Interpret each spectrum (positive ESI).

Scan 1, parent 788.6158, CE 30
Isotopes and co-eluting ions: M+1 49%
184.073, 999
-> Ion C44H87NO8P+, likely [M+H]+ of C44H86NO8P; structure open. It comes off at 15.6 min.
Annotated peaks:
- 184.073 C5H15NO4P+

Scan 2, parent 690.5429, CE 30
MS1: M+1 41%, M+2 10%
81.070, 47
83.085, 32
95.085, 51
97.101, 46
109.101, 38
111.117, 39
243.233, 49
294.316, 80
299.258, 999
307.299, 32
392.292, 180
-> Ion C38H77NO7P+, likely [M+H]+ of C38H76NO7P; structure open. Class: Glycerophospholipids. It comes off at 15.6 min.
Annotated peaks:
- 81.070 C6H9+
- 95.085 C7H11+
- 97.101 C7H13+
- 299.258 C18H35O3+
- 392.292 C20H43NO4P+

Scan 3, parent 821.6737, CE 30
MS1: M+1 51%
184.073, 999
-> Ion formula C45H94N2O8P+; adduct and structure open. It comes off at 15.6 min.
Annotated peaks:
- 184.073 C5H15NO4P+

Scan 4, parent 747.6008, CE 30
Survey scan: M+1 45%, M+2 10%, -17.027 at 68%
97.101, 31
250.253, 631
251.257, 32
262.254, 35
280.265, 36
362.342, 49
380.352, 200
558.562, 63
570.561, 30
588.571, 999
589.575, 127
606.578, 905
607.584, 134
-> Ion C41H84N2O7P+, likely [M+H]+ of C41H83N2O7P; structure open. It comes off at 15.6 min.
Annotated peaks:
- 250.253 C17H32N+
- 362.342 C24H44NO+
- 380.352 C24H46NO2+
- 588.571 C39H74NO2+

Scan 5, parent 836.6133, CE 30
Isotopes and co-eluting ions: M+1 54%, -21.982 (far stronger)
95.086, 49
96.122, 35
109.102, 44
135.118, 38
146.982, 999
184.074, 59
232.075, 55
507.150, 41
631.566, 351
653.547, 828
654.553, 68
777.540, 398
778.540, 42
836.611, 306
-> [M+Na]+ of PC 38:2, C46H88NO8P. This ion alone may not settle the call. It comes off at 15.6 min.
Annotated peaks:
- 95.086 C7H11+
- 109.102 C8H13+
- 146.982 C2H5NaO4P+
- 232.075 C16H10NO+
- 631.566 C41H75O4+
- 777.540 C43H79NaO8P+
- 836.611 C46H88NNaO8P+ (precursor)

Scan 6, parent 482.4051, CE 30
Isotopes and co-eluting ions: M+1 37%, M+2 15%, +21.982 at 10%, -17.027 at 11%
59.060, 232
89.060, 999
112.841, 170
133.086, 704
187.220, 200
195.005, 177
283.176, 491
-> Ion C25H56NO7+, likely [M+NH4]+ of C25H52O7; structure open. It comes off at 15.6 min.
Candidates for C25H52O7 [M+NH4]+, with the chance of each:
- CCCCCCCCCCCCCOCCOCCOCCOCCOCCOCCO: 30%
- CCCCCCCCCCCC(C)OCCOCCOCCOCCOCCOCCO (in silico): 4%
- CC(C)CCCCCCCCCCOCCOCCOCCOCCOCCOCCO: 3%
- something else: 63%

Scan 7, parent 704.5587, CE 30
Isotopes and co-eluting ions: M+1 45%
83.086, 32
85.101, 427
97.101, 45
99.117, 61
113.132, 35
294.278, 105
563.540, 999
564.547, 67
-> Ion C39H79NO7P+, likely [M+H]+ of C39H78NO7P; structure open. Class: Glycerophospholipids. It comes off at 15.6 min.
Annotated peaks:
- 85.101 C6H13+
- 97.101 C7H13+
- 99.117 C7H15+
- 294.278 C19H36NO+
- 563.540 C37H71O3+

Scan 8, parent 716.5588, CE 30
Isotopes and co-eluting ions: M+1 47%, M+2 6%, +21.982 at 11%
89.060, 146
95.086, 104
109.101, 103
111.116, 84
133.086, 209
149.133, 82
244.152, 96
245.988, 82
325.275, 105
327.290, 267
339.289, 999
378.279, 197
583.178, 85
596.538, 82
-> Ion formula C40H79NO7P+; adduct and structure open. Class: Glycerophospholipids. It comes off at 15.6 min.
Annotated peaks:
- 95.086 C7H11+
- 109.101 C8H13+
- 111.116 C8H15+
- 149.133 C11H17+
- 339.289 C21H39O3+
- 378.279 C26H36NO+

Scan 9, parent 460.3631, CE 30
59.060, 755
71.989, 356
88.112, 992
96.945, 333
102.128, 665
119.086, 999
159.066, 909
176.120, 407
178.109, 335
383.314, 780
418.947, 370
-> Ion formula C25H50NO6+; adduct and structure open. It comes off at 15.6 min.
Annotated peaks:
- 119.086 C9H11+
- 159.066 C7H11O4+
- 176.120 C12H16O+•
- 383.314 C23H43O4+

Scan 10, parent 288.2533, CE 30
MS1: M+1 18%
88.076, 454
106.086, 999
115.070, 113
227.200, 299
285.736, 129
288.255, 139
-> [M+H]+ of C16H33NO3: Lauryl diethanolamide, CCCCCCCCCCCC(=O)N(CCO)CCO, or an isomer much like it. Class: Fatty Acyls. It comes off at 15.7 min.
Candidates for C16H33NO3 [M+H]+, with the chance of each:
- Lauryl diethanolamide, CCCCCCCCCCCC(=O)N(CCO)CCO: 16%
- something else: 84%
Annotated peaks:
- 88.076 C4H10NO+
- 106.086 C4H12NO2+
- 227.200 C14H27O2+
- 288.255 C16H34NO3+ (precursor)

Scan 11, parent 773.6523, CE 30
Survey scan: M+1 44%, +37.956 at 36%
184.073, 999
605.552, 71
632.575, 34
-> Fragments are those of a sphingomyelin. Mass fits SM 39:1;O2, C44H89N2O6P, as [M+H]+. It comes off at 15.7 min.
Annotated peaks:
- 184.073 C5H15NO4P+

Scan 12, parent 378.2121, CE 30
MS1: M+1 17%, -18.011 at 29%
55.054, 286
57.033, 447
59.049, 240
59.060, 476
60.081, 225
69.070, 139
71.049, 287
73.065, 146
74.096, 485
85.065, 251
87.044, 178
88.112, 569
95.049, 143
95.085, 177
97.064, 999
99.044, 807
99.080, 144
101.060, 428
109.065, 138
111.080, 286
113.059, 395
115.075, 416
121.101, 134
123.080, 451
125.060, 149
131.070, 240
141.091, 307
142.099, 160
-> Ion formula C17H32NO8+; adduct and structure open. It comes off at 15.7 min.
Annotated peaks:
- 55.054 C4H7+
- 57.033 C3H5O+
- 59.049 C3H7O+
- 69.070 C5H9+
- 71.049 C4H7O+
- 73.065 C4H9O+
- 85.065 C5H9O+
- 87.044 C4H7O2+
- 95.049 C6H7O+
- 95.085 C7H11+
- 97.064 C6H9O+
- 99.044 C5H7O2+
- 99.080 C6H11O+
- 101.060 C5H9O2+
- 109.065 C7H9O+
- 111.080 C7H11O+
- 113.059 C6H9O2+
- 115.075 C6H11O2+
- 121.101 C9H13+
- 123.080 C8H11O+
- 125.060 C7H9O2+
- 131.070 C6H11O3+
- 141.091 C8H13O2+

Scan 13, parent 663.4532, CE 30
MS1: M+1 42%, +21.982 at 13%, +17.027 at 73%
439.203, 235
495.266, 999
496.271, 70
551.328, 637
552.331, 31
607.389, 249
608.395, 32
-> C42H63O4P, seen as [M+H]+. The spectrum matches Tris(2,4-di-tert-butylphenyl)phosphate, CC(C)(C)c1ccc(OP(=O)(Oc2ccc(C(C)(C)C)cc2C(C)(C)C)Oc2ccc(C(C)(C)C)cc2C(C)(C)C)c(C(C)(C)C)c1 (MSI level 2). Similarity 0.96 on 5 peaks. It comes off at 15.7 min.
Annotated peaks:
- 439.203 C26H32O4P+
- 495.266 C30H40O4P+
- 551.328 C34H48O4P+
- 607.389 C38H56O4P+

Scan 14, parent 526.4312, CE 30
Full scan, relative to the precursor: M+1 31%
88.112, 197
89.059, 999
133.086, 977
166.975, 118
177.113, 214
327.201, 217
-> Ion C27H60NO8+, likely [M+NH4]+ of C27H56O8; structure open. It comes off at 15.7 min.
Candidates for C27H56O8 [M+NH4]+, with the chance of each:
- CCCCCCCCCCCCCOCCOCCOCCOCCOCCOCCOCCO: 19%
- CCCCCCCCCCCC(C)OCCOCCOCCOCCOCCOCCOCCO (in silico): 10%
- something else: 71%
Annotated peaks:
- 327.201 C14H31O8+

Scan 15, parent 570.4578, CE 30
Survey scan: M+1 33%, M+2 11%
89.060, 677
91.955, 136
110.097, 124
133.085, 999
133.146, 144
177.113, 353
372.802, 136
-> Ion C29H64NO9+, likely [M+NH4]+ of C29H60O9; structure open. It comes off at 15.7 min.
Candidates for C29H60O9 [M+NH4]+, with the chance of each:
- CCCCCCCCCCCC(C)OCCOCCOCCOCCOCCOCCOCCOCCO: 26%
- CCCCCCCCCCCCCOCCOCCOCCOCCOCCOCCOCCOCCO: 14%
- CCCCCCCCCCC(CC)OCCOCCOCCOCCOCCOCCOCCOCCO (in silico): 4%
- CCCCCCC(CCCCCC)OCCOCCOCCOCCOCCOCCOCCOCCO (in silico): 3%
- something else: 53%
Annotated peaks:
- 89.060 C4H9O2+
- 133.085 C6H13O3+
- 177.113 C8H17O4+

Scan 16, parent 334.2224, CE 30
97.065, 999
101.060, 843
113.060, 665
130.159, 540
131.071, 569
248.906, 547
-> Ion formula C16H32NO6+; adduct and structure open. It comes off at 15.7 min.
Annotated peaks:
- 97.065 C6H9O+
- 101.060 C5H9O2+
- 113.060 C6H9O2+
- 131.071 C6H11O3+

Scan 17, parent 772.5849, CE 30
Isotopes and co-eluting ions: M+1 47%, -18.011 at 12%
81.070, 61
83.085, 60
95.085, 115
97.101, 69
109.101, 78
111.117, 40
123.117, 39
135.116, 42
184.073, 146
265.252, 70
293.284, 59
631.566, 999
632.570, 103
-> Ion formula C43H83NO8P+; adduct and structure open. Class: Glycerophospholipids. It comes off at 15.7 min.
Annotated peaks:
- 81.070 C6H9+
- 83.085 C6H11+
- 95.085 C7H11+
- 97.101 C7H13+
- 109.101 C8H13+
- 135.116 C10H15+
- 184.073 C5H15NO4P+
- 265.252 C18H33O+
- 293.284 C20H37O+
- 631.566 C41H75O4+

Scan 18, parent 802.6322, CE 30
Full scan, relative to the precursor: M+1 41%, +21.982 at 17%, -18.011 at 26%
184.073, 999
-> Level 3: PC 37:1 | C45H88NO8P | [M+H]+. It comes off at 15.7 min.
Annotated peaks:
- 184.073 C5H15NO4P+

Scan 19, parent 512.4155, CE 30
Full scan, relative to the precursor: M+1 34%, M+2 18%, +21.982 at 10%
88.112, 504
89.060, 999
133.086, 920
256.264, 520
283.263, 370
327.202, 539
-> Ion formula C26H58NO8+; adduct and structure open. Class: Organooxygen compounds. It comes off at 15.7 min.
Annotated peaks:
- 89.060 C4H9O2+
- 133.086 C6H13O3+
- 327.202 C14H31O8+

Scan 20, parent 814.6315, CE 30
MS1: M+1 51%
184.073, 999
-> Ion C46H89NO8P+, likely [M+H]+ of C46H88NO8P; structure open. Class: Glycerophospholipids. It comes off at 15.7 min.
Annotated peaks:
- 184.073 C5H15NO4P+

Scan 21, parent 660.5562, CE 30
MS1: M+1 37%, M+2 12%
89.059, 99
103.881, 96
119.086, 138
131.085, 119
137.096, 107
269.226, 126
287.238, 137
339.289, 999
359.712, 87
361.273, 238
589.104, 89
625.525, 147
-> Ion C41H74NO5+, likely [M+NH4]+ of C41H70O5; structure open. It comes off at 15.7 min.
Annotated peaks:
- 119.086 C9H11+
- 131.085 C10H11+
- 137.096 C9H13O+
- 269.226 C20H29+
- 339.289 C21H39O3+
- 361.273 C23H37O3+

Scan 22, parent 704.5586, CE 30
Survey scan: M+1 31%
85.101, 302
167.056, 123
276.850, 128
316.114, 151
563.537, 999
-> Ion formula C39H79NO7P+; adduct and structure open. It comes off at 15.7 min.
Annotated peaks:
- 85.101 C6H13+
- 563.537 C37H71O3+

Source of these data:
Organism: Caenorhabditis elegans
Instrument: Thermo Orbitrap ID-X Tribrid
Study design: Lipidomics of C. elegans comparing wild type, osm-8 null mutants and osm-8; ptr-23 double mutants grown under isotonic conditions. The study asks how skin-expressed osm-8 and ptr-23 alter lysosomal lipids such as BMP.
Time: day 1 adult
Genotype: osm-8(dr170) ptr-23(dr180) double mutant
Material: whole worms (day 1 adults)
Method: positive mode lipidomics, C18
Medium: NGM plates with OP50, 51 mM NaCl
Study: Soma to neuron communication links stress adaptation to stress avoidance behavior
